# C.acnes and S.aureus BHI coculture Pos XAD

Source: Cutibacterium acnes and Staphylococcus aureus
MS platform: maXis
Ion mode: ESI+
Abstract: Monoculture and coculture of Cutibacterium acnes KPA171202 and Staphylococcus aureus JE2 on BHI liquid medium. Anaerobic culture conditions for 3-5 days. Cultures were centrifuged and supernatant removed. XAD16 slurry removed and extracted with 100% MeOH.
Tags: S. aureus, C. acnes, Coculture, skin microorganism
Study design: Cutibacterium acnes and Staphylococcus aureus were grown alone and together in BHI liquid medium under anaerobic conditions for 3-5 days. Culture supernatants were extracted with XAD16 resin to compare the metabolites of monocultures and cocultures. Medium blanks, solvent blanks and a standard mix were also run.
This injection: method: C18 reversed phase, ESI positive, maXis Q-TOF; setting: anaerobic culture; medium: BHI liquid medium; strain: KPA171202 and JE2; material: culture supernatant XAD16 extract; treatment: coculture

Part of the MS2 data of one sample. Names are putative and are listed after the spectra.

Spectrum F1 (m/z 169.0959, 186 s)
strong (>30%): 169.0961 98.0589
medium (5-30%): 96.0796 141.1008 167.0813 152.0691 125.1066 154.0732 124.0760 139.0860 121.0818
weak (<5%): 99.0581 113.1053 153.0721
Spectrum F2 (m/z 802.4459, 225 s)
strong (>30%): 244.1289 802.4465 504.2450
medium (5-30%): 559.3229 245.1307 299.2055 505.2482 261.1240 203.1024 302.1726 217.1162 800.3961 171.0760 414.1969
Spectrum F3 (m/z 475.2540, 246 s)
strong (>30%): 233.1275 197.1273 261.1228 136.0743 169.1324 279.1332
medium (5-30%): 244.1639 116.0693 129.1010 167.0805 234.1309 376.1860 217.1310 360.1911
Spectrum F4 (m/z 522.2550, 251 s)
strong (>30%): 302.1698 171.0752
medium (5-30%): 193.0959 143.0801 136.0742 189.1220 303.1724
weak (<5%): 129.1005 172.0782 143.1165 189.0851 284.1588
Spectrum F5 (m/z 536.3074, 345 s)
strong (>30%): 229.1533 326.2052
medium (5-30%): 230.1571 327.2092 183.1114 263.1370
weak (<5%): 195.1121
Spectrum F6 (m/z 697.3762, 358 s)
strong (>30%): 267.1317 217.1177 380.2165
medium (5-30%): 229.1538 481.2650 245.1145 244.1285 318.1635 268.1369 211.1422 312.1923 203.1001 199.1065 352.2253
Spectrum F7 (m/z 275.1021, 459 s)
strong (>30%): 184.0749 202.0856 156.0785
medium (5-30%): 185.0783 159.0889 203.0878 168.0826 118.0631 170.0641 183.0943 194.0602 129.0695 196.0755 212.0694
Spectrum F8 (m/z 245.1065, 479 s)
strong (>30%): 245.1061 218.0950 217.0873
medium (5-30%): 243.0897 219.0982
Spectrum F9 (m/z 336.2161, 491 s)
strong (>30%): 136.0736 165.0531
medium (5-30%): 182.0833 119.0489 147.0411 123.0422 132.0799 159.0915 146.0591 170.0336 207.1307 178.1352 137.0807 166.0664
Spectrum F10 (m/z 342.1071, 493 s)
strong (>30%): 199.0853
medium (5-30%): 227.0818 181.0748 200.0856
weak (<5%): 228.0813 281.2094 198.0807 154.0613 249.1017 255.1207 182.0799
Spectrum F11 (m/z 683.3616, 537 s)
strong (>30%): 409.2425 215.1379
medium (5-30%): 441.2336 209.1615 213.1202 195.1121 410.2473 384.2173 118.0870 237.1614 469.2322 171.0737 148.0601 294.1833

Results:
F1 (169.0959): Ion C8H13N2O2+, likely [M+H]+ of C8H12N2O2; structure open.
Structure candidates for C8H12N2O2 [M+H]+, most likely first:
  Cyclo(-Ala-Pro), CC1N=C(O)C2CCCN2C1=O (0.49)
  3-methyl-6-propan-2-ylidenepiperazine-2,5-dione, CC(C)=C1NC(=O)C(C)NC1=O (0.15)
  something else (0.36)
Peaks:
  96.0796 C6H10N+ (C2H3NO2 lost)
  98.0589 C5H8NO+ (C3H5NO lost)
  124.0760 C7H10NO+ (CH3NO lost)
  125.1066 C7H13N2+ (CO2 lost)
  139.0860 C7H11N2O+ (CH2O lost)
  141.1008 C7H13N2O+ (CO lost)
  152.0691 C8H10NO2+ (NH3 lost)
  154.0732 C7H10N2O2+•
  169.0961 precursor
F2 (802.4459): Ion C38H60N9O10+, likely [M+H]+ of C38H59N9O10; structure open. Likely class: Carboxylic acids and derivatives.
Structure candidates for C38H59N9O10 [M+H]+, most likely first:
  CC(NC(=O)C(N)CCCCN)C(=O)NC(C(=O)N1CCCC1C(=O)NC(Cc1ccc(O)cc1)C(=O)N1CCCC1C(=O)NC(CCC(N)=O)C(=O)O)C(C)C (0.52)
  CC(N)C(=O)NC(CCCCN)C(=O)NC(C(=O)N1CCCC1C(=O)NC(Cc1ccc(O)cc1)C(=O)N1CCCC1C(=O)NC(CCC(N)=O)C(=O)O)C(C)C (in silico) (0.04)
  something else (0.44)
Peaks:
  171.0760 C7H11N2O3+
  802.4465 precursor
F3 (475.2540): Ion C24H35N4O6+, likely [M+H]+ of C24H34N4O6; structure open. Likely class: Polypeptides.
Structure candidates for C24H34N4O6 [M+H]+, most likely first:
  CC(C)C(N)C(=O)N1CCCC1C(=O)NC(Cc1ccc(O)cc1)C(=O)N1CCCC1C(=O)O (in silico) (0.19)
  something else (0.81)
Peaks:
  129.1010 C6H13N2O+
  167.0805 C8H11N2O2+
  169.1324 C9H17N2O+
  197.1273 C10H17N2O2+
  233.1275 C13H17N2O2+
  244.1639 C11H22N3O3+
  261.1228 C14H17N2O3+
  279.1332 C14H19N2O4+
  360.1911 C19H26N3O4+
  376.1860 C19H26N3O5+ (C5H9NO lost)
F4 (522.2550): Ion C24H36N5O8+, likely [M+H]+ of C24H35N5O8; structure open. Likely class: Carboxylic acids and derivatives.
Peaks:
  171.0752 C7H11N2O3+
  189.1220 C8H17N2O3+
  193.0959 C10H13N2O2+
  302.1698 C13H24N3O5+
F5 (536.3074): Ion C26H42N5O7+, likely [M+H]+ of C26H41N5O7; structure open. Likely class: Polypeptides.
Structure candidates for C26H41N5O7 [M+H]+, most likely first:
  CCC(C)C(NC(=O)C1CCCN1C(=O)C1CCCN1C(=O)C(NC(=O)C1CCC(=O)N1)C(C)C)C(=O)O (in silico) (0.10)
  CC(C)CC(NC(=O)C1CCCN1C(=O)C1CCCN1C(=O)C(NC(=O)C1CCC(=O)N1)C(C)C)C(=O)O (in silico) (0.06)
  something else (0.84)
Peaks:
  183.1114 C9H15N2O2+
  195.1121 C10H15N2O2+
  229.1533 C11H21N2O3+
  326.2052 C16H28N3O4+
F6 (697.3762): Ion C39H47F2N8O2+; neutral C39H46F2N8O2, RDBE 20; structure open.
Peaks:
  217.1177 C10H13N6+
  244.1285 C11H14N7+
  267.1317 C9H15N8O2+
F7 (275.1021): Formula only (level 4): C14H14N2O4, [M+H]+.
Peaks:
  129.0695 C10H9+
  184.0749 C12H10NO+ (C2H5NO3 lost)
  194.0602 C13H8NO+ (CH7NO3 lost)
  196.0755 C13H10NO+ (CH5NO3 lost)
  202.0856 C12H12NO2+ (C2H3NO2 lost)
  212.0694 C13H10NO2+ (CH5NO2 lost)
F8 (245.1065): Ion C17H13N2+, likely [M+H]+ of C17H12N2; structure open.
Peaks:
  217.0873 C16H11N+•
  218.0950 C16H12N+ (HCN lost)
  245.1061 precursor
F9 (336.2161): Ion formula C19H30NO4+; adduct and structure open. Likely class: Carboxylic acids and derivatives.
Peaks:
  119.0489 C8H7O+
  132.0799 C9H10N+
  137.0807 C5H13O4+
  146.0591 C9H8NO+
  165.0531 C9H9O3+
F10 (342.1071): Ion C17H16N3O5+, likely [M+H]+ of C17H15N3O5; structure open.
Structure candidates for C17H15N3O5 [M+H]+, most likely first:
  Cc1nc(C(=O)NC(CC(=O)O)C(=O)O)cc2c1[nH]c1ccccc12 (in silico) (0.22)
  something else (0.78)
Peaks:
  181.0748 C12H9N2+
  199.0853 C12H11N2O+
  227.0818 C13H11N2O2+
F11 (683.3616): Ion C38H45F2N8O2+; neutral C38H44F2N8O2, RDBE 20; structure open.
Peaks:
  195.1121 C10H15N2O2+
  237.1614 C8H19F2N6+
